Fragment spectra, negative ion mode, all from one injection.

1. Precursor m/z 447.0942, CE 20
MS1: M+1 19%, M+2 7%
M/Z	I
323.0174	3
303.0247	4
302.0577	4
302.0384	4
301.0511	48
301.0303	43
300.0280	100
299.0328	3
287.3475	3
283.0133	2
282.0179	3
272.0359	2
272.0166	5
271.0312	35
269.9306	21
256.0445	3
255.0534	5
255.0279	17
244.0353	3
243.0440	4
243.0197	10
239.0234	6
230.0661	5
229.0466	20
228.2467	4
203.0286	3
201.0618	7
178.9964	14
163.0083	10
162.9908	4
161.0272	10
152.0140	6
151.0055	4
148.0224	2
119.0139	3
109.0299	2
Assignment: Ion formula C21H19O11-; adduct and structure open. Class: Flavonoids. May be an in-source fragment. (p = 0.99). Eluted at 26 s.
Peak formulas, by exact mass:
- 271.0312: C7H11O11- loss of C14H8
- 300.0280: C15H8O7-•

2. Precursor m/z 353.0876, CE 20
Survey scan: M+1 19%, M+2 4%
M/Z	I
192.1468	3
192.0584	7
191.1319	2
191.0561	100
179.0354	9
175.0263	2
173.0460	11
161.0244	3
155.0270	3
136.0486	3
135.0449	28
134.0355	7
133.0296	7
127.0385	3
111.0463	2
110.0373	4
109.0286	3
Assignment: Formula C16H18O9, ion [M-H]-. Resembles Chlorogenic Acid (O=C(C=Cc1ccc(O)c(O)c1)OC1CC(O)(C(=O)O)CC(O)C1O) but not peak for peak; possibly an isomer. Alternative with the same formula: Cryptochlorogenic acid (O=C(C=Cc1ccc(O)c(O)c1)OC1C(O)CC(O)(C(=O)O)CC1O). Belongs to Organic oxygen compounds > Organooxygen compounds. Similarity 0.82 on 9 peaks. Eluted at 17 s.
Peak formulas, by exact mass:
- 109.0286: C6H5O2-
- 133.0296: C8H5O2-
- 135.0449: C8H7O2-
- 161.0244: C9H5O3- loss of C7H12O6
- 173.0460: C7H9O5- loss of C9H8O4
- 191.0561: C7H11O6- loss of C9H6O3

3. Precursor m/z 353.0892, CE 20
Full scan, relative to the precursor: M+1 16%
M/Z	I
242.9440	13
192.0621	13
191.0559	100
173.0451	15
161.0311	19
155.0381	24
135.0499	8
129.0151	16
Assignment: Ion formula C16H17O9-; adduct and structure open. May be an in-source fragment. (p = 0.99). Eluted at 24 s.
Peak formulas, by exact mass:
- 173.0451: C7H9O5- loss of C9H8O4
- 191.0559: C7H11O6- loss of C9H6O3

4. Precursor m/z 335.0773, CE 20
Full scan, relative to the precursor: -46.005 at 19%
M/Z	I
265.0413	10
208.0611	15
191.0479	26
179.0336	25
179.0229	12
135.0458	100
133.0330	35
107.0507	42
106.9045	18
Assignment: Ion formula C16H15O8-; adduct and structure open. Class: Cinnamic acids and derivatives. (p = 1.00). Eluted at 22 s.
Peak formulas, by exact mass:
- 107.0507: C7H7O-
- 135.0458: C8H7O2-
- 179.0336: C9H7O4- loss of C7H8O4

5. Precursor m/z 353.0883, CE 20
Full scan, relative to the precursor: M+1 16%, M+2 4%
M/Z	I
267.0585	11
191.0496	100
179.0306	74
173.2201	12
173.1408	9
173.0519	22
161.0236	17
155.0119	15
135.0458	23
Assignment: Ion formula C16H17O9-; adduct and structure open. Class: Cinnamic acids and derivatives. May be an in-source fragment. (p = 1.00). Eluted at 26 s.
Peak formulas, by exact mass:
- 135.0458: C8H7O2-
- 161.0236: C9H5O3- loss of C7H12O6

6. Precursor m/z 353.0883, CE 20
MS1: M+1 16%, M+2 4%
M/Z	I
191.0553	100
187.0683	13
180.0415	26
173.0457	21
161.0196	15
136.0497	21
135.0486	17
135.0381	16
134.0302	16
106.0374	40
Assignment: Ion formula C16H17O9-; adduct and structure open. May be an in-source fragment. (p = 1.00). Eluted at 27 s.
Peak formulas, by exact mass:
- 173.0457: C7H9O5- loss of C9H8O4
- 180.0415: C9H8O4-•
- 191.0553: C7H11O6- loss of C9H6O3

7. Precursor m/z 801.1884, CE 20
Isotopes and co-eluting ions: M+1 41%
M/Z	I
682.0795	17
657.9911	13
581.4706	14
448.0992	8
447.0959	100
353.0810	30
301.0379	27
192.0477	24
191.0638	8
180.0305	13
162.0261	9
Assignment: Ion formula C37H37O20-; adduct and structure open. (p = 0.97). Eluted at 23 s.
Ranked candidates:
- O=C(C=Cc1ccc(O)cc1)OCC1OC(Oc2cc(O)c3c(=O)c(OC4OC(CO)C(O)C(O)C4O)c(-c4ccc(O)cc4)oc3c2)C(O)C(O)C1O as [M+HCOO]-, p=19%
- CC1OC(Oc2c(-c3ccc(O)c(OC4OC(COC(=O)C=CCc5cc(O)c(O)cc5O)C(O)C(O)C4O)c3)oc3cc(O)cc(O)c3c2=O)C(O)C(O)C1O as [M-H]- (in silico), p=5%
- other, p=76%
Peak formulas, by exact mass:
- 353.0810: C23H13O4-
- 447.0959: C14H23O16-
- 682.0795: C31H22O18-•

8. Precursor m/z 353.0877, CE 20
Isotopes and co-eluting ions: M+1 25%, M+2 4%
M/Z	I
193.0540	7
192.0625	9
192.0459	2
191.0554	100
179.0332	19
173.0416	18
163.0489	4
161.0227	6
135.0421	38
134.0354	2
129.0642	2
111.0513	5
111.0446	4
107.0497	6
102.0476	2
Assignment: Ion formula C16H17O9-; adduct and structure open. Another ion of the same compound would help confirm this. (p = 0.93). Eluted at 22 s.
Peak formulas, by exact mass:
- 107.0497: C7H7O-
- 191.0554: C7H11O6- loss of C9H6O3

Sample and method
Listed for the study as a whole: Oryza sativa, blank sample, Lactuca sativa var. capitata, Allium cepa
MS platform: Waters Xevo G2 Q-Tof
Sample metadata: organism: Houttuynia cordata; tissue: shoot system
Data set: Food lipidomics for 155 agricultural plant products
